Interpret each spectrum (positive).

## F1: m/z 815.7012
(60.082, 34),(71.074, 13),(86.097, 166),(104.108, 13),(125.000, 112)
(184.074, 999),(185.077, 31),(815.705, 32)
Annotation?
Lipid: SM 42:1;O2 (C47H95N2O6P, [M+H]+). RT 14.6 min.
Peaks:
- m/z 86.097 C5H12N+
- m/z 125.000 C2H6O4P+
- m/z 184.074 C5H15NO4P+
- m/z 815.705 C47H96N2O6P+ precursor

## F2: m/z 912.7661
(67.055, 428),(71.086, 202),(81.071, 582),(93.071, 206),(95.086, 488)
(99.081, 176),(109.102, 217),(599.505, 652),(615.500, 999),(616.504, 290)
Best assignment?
Ion formula probably C57H102NO7+. RT 14.7 min.
Peaks:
- m/z 67.055 C5H7+
- m/z 71.086 C5H11+
- m/z 81.071 C6H9+
- m/z 93.071 C7H9+
- m/z 95.086 C7H11+
- m/z 99.081 C6H11O+
- m/z 109.102 C8H13+
- m/z 599.505 C39H67O4+
- m/z 615.500 C39H67O5+

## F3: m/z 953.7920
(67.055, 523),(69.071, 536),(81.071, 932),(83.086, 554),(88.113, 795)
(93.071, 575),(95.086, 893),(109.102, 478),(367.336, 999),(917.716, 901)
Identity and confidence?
Ion formula C59H105N2O7+; adduct and structure open. This ion alone may not settle the call. RT 14.7 min.
Peaks:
- m/z 67.055 C5H7+
- m/z 69.071 C5H9+
- m/z 81.071 C6H9+
- m/z 83.086 C6H11+
- m/z 88.113 C5H14N+
- m/z 93.071 C7H9+
- m/z 95.086 C7H11+
- m/z 109.102 C8H13+

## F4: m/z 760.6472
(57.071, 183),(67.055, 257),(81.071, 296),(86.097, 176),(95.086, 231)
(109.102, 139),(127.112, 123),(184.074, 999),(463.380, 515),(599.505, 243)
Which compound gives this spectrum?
Level 4: C47H86NO6+. RT 14.7 min.
Peaks:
- m/z 57.071 C4H9+
- m/z 67.055 C5H7+
- m/z 81.071 C6H9+
- m/z 86.097 C5H12N+
- m/z 95.086 C7H11+
- m/z 109.102 C8H13+
- m/z 127.112 C8H15O+
- m/z 184.074 C9H12O4+•
- m/z 463.380 C29H51O4+
- m/z 599.505 C39H67O4+

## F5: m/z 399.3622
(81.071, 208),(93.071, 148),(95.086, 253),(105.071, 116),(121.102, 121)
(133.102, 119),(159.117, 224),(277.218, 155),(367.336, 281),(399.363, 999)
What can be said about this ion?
Ion formula C28H47O+; adduct and structure open. May be an in-source fragment. RT 14.7 min.
Peaks:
- m/z 81.071 C6H9+
- m/z 93.071 C7H9+
- m/z 95.086 C7H11+
- m/z 105.071 C8H9+
- m/z 121.102 C9H13+
- m/z 133.102 C10H13+
- m/z 159.117 C12H15+
- m/z 367.336 C27H43+ (CH4O lost)
- m/z 399.363 C28H47O+ precursor

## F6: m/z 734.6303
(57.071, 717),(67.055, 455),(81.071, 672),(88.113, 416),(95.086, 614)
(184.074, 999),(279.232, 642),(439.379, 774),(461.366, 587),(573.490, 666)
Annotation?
Level 4: C45H84NO6+. RT 14.8 min.
Peaks:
- m/z 57.071 C4H9+
- m/z 67.055 C5H7+
- m/z 81.071 C6H9+
- m/z 95.086 C7H11+
- m/z 184.074 C9H12O4+•
- m/z 279.232 C18H31O2+
- m/z 439.379 C27H51O4+
- m/z 461.366 C29H49O4+
- m/z 573.490 C37H65O4+

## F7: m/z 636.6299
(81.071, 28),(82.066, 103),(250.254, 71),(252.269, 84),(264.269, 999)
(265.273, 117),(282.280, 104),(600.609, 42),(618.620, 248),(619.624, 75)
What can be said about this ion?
Head-group and chain ions give ceramide: Cer 18:1;O2/23:0, C41H81NO3, [M+H]+. RT 14.8 min.
Peaks:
- m/z 82.066 C5H8N+
- m/z 250.254 C17H32N+
- m/z 252.269 C17H34N+
- m/z 264.269 C18H34N+
- m/z 282.280 C18H36NO+
- m/z 600.609 C41H78NO+ (2 H2O lost)
- m/z 618.620 C41H80NO2+ (H2O lost)

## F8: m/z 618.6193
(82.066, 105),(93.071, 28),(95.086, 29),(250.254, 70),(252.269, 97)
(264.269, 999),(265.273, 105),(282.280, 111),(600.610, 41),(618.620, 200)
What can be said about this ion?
Ion formula C41H80NO2+; adduct and structure open. RT 14.8 min.
Peaks:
- m/z 82.066 C5H8N+
- m/z 250.254 C17H32N+
- m/z 252.269 C17H34N+
- m/z 264.269 C18H34N+
- m/z 282.280 C18H36NO+
- m/z 600.610 C41H78NO+ (H2O lost)
- m/z 618.620 C41H80NO2+ precursor

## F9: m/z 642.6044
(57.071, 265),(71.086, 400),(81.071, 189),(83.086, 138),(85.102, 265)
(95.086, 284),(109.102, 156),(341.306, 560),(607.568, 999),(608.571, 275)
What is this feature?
Head-group and chain ions give diacylglycerol: DG 18:0_18:0, C39H76O5, [M+NH4]+. RT 14.8 min.
Peaks:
- m/z 57.071 C4H9+
- m/z 71.086 C5H11+
- m/z 81.071 C6H9+
- m/z 83.086 C6H11+
- m/z 85.102 C6H13+
- m/z 95.086 C7H11+
- m/z 109.102 C8H13+
- m/z 341.306 C21H41O3+
- m/z 607.568 C39H75O4+ (H2O + NH3 lost)

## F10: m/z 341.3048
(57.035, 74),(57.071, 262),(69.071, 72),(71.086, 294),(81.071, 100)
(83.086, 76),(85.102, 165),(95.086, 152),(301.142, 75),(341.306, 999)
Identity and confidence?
Ion formula C21H41O3+; adduct and structure open. May be an in-source fragment. RT 14.8 min.
Peaks:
- m/z 57.035 C3H5O+
- m/z 57.071 C4H9+
- m/z 69.071 C5H9+
- m/z 71.086 C5H11+
- m/z 81.071 C6H9+
- m/z 83.086 C6H11+
- m/z 85.102 C6H13+
- m/z 95.086 C7H11+
- m/z 341.306 C21H41O3+ precursor

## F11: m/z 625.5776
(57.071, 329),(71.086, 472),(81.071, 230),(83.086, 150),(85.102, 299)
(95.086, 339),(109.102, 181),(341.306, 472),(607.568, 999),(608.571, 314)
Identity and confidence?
C39H76O5, [M+H]+: DG 18:0_18:0 or an isomer (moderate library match). RT 14.9 min.
Peaks:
- m/z 57.071 C4H9+
- m/z 71.086 C5H11+
- m/z 81.071 C6H9+
- m/z 83.086 C6H11+
- m/z 85.102 C6H13+
- m/z 95.086 C7H11+
- m/z 109.102 C8H13+
- m/z 341.306 C21H41O3+
- m/z 607.568 C39H75O4+ (H2O lost)

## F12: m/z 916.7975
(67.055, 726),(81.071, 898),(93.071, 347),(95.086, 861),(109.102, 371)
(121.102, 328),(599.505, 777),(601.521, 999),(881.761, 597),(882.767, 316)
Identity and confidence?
Ion formula C57H106NO7+; adduct and structure open. Class: Glycerolipids. RT 14.9 min.
Peaks:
- m/z 67.055 C5H7+
- m/z 81.071 C6H9+
- m/z 93.071 C7H9+
- m/z 95.086 C7H11+
- m/z 109.102 C8H13+
- m/z 121.102 C9H13+
- m/z 599.505 C39H67O4+
- m/z 601.521 C39H69O4+
- m/z 881.761 C57H101O6+ (H2O + NH3 lost)
- m/z 882.767 C56H100NO6+ (CH6O lost)

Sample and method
Species: Homo sapiens
MS platform: Q-Exactive
Preparation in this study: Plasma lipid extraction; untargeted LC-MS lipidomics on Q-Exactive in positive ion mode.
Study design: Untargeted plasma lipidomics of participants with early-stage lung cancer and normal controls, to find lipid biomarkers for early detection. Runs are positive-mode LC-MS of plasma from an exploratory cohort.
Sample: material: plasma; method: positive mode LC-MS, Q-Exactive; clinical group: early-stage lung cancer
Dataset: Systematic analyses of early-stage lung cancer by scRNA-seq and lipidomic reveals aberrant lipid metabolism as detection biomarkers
